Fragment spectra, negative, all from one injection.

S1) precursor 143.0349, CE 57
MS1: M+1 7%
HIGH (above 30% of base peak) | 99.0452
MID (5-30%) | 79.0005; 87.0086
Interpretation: Fragment formulas: 99.0452 C5H7O2-, 87.0086 C3H3O3-. Ion C6H7O4-, likely [M-H]- of C6H8O4; structure open. Confidence 0.98. Elutes at 1.4 min.

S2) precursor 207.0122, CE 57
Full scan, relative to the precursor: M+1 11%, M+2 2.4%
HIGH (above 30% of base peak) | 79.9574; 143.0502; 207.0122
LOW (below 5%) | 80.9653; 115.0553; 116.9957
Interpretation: Main product ions: 143.0502 C10H7O-, 115.0553 C9H7-. Composition C10H7O3S-; not identified further. Confidence 1.00. Elutes at 1.4 min.

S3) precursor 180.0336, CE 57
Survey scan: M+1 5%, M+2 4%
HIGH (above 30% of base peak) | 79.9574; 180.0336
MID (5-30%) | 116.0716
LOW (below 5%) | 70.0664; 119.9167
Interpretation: Ion C5H10NO4S-, likely [M-H]- of C5H11NO4S; structure open. Confidence 0.98. Elutes at 1.4 min.
Candidates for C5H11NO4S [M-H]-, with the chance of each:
- CC(C)C(N)C(=O)S(=O)(=O)O (in silico) 0.19
- diethylamino(oxo)methanesulfonic acid, CCN(CC)C(=O)S(=O)(=O)O 0.05
- Acamprosate, CC(=O)NCCCS(=O)(=O)O 0.04
- something else 0.72

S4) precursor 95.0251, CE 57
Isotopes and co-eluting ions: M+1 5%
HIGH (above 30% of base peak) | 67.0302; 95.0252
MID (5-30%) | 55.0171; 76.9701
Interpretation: Ion C4H3N2O-, likely [M-H]- of C4H4N2O; structure open. Confidence 0.94. Elutes at 1.4 min.

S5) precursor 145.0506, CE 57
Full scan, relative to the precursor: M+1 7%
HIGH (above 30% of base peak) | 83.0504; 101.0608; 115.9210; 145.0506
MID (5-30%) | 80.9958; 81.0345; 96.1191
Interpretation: Peaks explained: 101.0608 C5H9O2-, 83.0504 C5H7O-, 81.0345 C5H5O-. Composition C6H9O4-; not identified further. Class: Fatty Acyls. Confidence 1.00. Elutes at 2.0 min.

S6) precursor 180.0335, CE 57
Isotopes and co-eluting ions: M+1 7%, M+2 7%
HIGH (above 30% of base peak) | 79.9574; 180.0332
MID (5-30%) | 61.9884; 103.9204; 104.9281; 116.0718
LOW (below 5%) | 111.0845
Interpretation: Composition C5H10NO4S-; not identified further. Confidence 0.99. Elutes at 2.2 min.

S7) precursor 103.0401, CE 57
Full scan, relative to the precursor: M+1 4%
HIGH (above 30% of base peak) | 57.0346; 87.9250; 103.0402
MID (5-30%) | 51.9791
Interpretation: Composition C4H7O3-; not identified further. Confidence 1.00. Elutes at 2.3 min.

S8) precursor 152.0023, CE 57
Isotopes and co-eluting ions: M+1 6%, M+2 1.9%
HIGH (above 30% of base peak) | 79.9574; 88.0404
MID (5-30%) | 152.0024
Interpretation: Ion C3H6NO4S-, likely [M-H]- of C3H7NO4S; structure open. Confidence 0.99. Elutes at 3.1 min.
Candidates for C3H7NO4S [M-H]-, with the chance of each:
- 2-amino-1-oxopropane-1-sulfonic acid, CC(N)C(=O)S(=O)(=O)O 0.22
- dimethylamino(oxo)methanesulfonic acid, CN(C)C(=O)S(=O)(=O)O 0.11
- 2-(methylamino)-2-oxoethanesulfonic acid, CNC(=O)CS(=O)(=O)O 0.06
- something else 0.61

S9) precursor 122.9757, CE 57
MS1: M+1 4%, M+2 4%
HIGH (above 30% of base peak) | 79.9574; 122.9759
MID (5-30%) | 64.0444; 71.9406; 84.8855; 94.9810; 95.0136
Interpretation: Ion C2H3O4S-, likely [M-H]- of C2H4O4S; structure open. Confidence 0.97. Elutes at 3.9 min.
Candidates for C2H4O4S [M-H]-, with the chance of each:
- Sulfoacetaldehyde, O=CCS(=O)(=O)O 0.48
- oxirane-2-sulfonic acid, O=S(=O)(O)C1CO1 0.04
- something else 0.48

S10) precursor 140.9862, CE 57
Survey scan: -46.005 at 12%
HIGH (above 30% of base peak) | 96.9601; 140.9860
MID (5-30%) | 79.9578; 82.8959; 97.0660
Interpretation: Composition C2H5O5S-; not identified further. Confidence 0.98. Elutes at 4.3 min.

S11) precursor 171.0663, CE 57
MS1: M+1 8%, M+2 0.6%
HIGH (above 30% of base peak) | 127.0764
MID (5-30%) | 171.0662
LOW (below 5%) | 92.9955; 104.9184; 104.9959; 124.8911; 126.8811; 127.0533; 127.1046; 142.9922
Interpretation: Ion C8H11O4-, likely [M-H]- of C8H12O4; structure open. Confidence 0.99. Elutes at 4.6 min.
Candidates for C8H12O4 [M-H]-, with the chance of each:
- 1,4-Cyclohexanedicarboxylic acid, O=C(O)C1CCC(C(=O)O)CC1 0.31
- 1,3-Cyclohexanedicarboxylic acid, O=C(O)C1CCCC(C(=O)O)C1 0.06
- cyclohexane-1,1-dicarboxylic acid, O=C(O)C1(C(=O)O)CCCCC1 0.05
- 1,2-Cyclohexanedicarboxylic acid, O=C(O)C1CCCCC1C(=O)O 0.04
- something else 0.54

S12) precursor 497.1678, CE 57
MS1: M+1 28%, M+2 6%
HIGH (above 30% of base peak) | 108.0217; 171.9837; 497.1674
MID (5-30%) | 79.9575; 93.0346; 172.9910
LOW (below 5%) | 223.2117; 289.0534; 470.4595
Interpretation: Ion C24H33O7S2-, likely [M-H]- of C24H34O7S2; structure open. Confidence 0.99. Elutes at 5.3 min.
Candidates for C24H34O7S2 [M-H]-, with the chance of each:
- 4-dodecyl-2-(4-sulfophenoxy)benzenesulfonic acid, CCCCCCCCCCCCc1ccc(S(=O)(=O)O)c(Oc2ccc(S(=O)(=O)O)cc2)c1 0.22
- 2-dodecyl-4-(4-sulfophenoxy)benzenesulfonic acid, CCCCCCCCCCCCc1cc(Oc2ccc(S(=O)(=O)O)cc2)ccc1S(=O)(=O)O 0.07
- 2-dodecyl-6-(4-sulfophenoxy)benzenesulfonic acid, CCCCCCCCCCCCc1cccc(Oc2ccc(S(=O)(=O)O)cc2)c1S(=O)(=O)O 0.07
- 2-dodecyl-3-(2-sulfophenoxy)benzenesulfonic acid, CCCCCCCCCCCCc1c(Oc2ccccc2S(=O)(=O)O)cccc1S(=O)(=O)O 0.05
- 5-dodecyl-2-(4-sulfophenoxy)benzenesulfonic acid, CCCCCCCCCCCCc1ccc(Oc2ccc(S(=O)(=O)O)cc2)c(S(=O)(=O)O)c1 0.04
- something else 0.55

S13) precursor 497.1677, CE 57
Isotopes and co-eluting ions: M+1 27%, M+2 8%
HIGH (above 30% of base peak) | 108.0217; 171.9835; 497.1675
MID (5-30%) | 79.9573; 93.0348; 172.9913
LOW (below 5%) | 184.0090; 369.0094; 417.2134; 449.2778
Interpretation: Fragments: 172.9913 C6H5O4S-, 93.0348 C6H5O-. Ion C24H33O7S2-, likely [M-H]- of C24H34O7S2; structure open. Confidence 0.99. Elutes at 5.6 min.
Candidates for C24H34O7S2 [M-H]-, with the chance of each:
- 4-dodecyl-2-(4-sulfophenoxy)benzenesulfonic acid, CCCCCCCCCCCCc1ccc(S(=O)(=O)O)c(Oc2ccc(S(=O)(=O)O)cc2)c1 0.22
- 2-dodecyl-4-(4-sulfophenoxy)benzenesulfonic acid, CCCCCCCCCCCCc1cc(Oc2ccc(S(=O)(=O)O)cc2)ccc1S(=O)(=O)O 0.07
- 2-dodecyl-6-(4-sulfophenoxy)benzenesulfonic acid, CCCCCCCCCCCCc1cccc(Oc2ccc(S(=O)(=O)O)cc2)c1S(=O)(=O)O 0.07
- 2-dodecyl-3-(2-sulfophenoxy)benzenesulfonic acid, CCCCCCCCCCCCc1c(Oc2ccccc2S(=O)(=O)O)cccc1S(=O)(=O)O 0.05
- 5-dodecyl-2-(4-sulfophenoxy)benzenesulfonic acid, CCCCCCCCCCCCc1ccc(Oc2ccc(S(=O)(=O)O)cc2)c(S(=O)(=O)O)c1 0.04
- something else 0.55

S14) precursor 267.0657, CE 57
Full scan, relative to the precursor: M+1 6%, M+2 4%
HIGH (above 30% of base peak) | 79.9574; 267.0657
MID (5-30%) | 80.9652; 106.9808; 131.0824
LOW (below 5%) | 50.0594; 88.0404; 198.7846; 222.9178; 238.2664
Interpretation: Fragment formulas: 131.0824 C5H11N2O2-, 106.9808 C2H3O3S-, 88.0404 C3H6NO2-, 80.9652 HO3S-. Ion C8H15N2O6S-, likely [M-H]- of C8H16N2O6S; structure open. Confidence 0.96. Elutes at 7.5 min.
Candidates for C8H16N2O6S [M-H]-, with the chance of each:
- O=CN(CCO)CCN(C=O)CCS(=O)(=O)O 0.48
- something else 0.52

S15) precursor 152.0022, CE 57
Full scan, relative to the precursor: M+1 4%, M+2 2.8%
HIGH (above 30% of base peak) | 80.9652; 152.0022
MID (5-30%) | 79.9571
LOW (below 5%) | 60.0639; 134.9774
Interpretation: Ion C3H6NO4S-, likely [M-H]- of C3H7NO4S; structure open. Confidence 0.92. Elutes at 7.6 min.

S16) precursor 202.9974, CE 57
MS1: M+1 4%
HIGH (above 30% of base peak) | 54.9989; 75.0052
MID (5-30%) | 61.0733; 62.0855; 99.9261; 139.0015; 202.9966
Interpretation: Ion C5H3F4O4-, likely [M-H]- of C5H4F4O4; structure open. Confidence 0.98. Elutes at 8.2 min.
Candidates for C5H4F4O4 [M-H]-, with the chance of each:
- 2,2,3,3-tetrafluoropentanedioic acid, O=C(O)CC(F)(F)C(F)(F)C(=O)O 0.16
- 2,2,4,4-tetrafluoropentanedioic acid, O=C(O)C(F)(F)CC(F)(F)C(=O)O 0.15
- something else 0.69

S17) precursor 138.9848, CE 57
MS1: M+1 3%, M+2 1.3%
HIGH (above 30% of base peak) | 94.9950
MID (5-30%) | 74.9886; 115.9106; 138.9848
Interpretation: Assigned ions: 94.9950 C2HF2O2-, 74.9886 C2FO2-. Ion C3HF2O4-, likely [M-H]- of C3H2F2O4; structure open. Confidence 0.97. Elutes at 8.8 min.
Candidates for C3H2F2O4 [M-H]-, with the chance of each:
- 2,2-difluoropropanedioic acid, O=C(O)C(F)(F)C(=O)O 0.45
- something else 0.55

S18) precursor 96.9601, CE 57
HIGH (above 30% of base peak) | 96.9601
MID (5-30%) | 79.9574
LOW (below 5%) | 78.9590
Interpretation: Composition HO4S-; not identified further. Possibly formed in the source. Confidence 0.90. Elutes at 10.0 min.

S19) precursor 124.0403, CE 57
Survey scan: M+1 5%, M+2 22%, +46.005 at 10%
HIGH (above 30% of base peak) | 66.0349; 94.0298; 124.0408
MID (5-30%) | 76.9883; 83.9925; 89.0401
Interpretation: Ion C6H6NO2-, likely [M-H]- of C6H7NO2; structure open. Confidence 0.92. Elutes at 11.5 min.
Candidates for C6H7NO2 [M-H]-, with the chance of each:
- 5-(hydroxymethyl)-1H-pyrrole-2-carbaldehyde, O=Cc1ccc(CO)[nH]1 0.14
- 3-Hydroxypyridine-2-methanol, OCc1ncccc1O 0.04
- something else 0.82

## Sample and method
Acquired on: Thermo Q Exactive HF hybrid Orbitrap
Run details: run type: blank
Data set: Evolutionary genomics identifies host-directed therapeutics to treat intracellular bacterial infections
